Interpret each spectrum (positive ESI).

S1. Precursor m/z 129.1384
{58.0653, 9}(C3H8N+ loss of C4H9N)  {72.0807, 35}(C4H10N+ loss of C3H7N)  {84.0807, 20}(C5H10N+ loss of C2H7N)  {112.1119, 100}(C7H14N+ loss of NH3)  {129.1384, 48}(precursor)
Interpretation: Composition C7H17N2+; not identified further. Class: Organonitrogen compounds. Confidence 1.00. RT = 0.7 min

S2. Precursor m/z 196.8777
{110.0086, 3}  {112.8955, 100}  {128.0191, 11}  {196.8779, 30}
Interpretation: No confident match or formula. RT = 0.9 min

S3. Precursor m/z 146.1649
{58.0653, 6}(C3H8N+ loss of C4H12N2)  {72.0807, 100}(C4H10N+ (piece *CCCCN))  {75.0916, 7}(C3H11N2+ loss of C4H9N)  {84.0806, 4}  {112.1119, 27}  {128.0191, 4}  {129.1385, 16}(C7H17N2+ loss of NH3)  {146.1650, 13}(precursor)
Interpretation: spermidine, C7H19N3, [M+H]+, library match (level 2). SMILES NCCCCNCCCN No standard was run, so an isomer is possible. Belongs to Organic nitrogen compounds / Organonitrogen compounds. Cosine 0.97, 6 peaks. RT = 0.8 min

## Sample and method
Species: Nicotiana benthamiana
Mass spectrometer: Q Exactive
Study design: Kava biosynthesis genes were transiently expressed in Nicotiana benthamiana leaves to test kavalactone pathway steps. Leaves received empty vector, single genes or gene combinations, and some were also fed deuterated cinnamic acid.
Genotype: transient expression of PmSPS1, KOMT1 and CYP719A26
Study: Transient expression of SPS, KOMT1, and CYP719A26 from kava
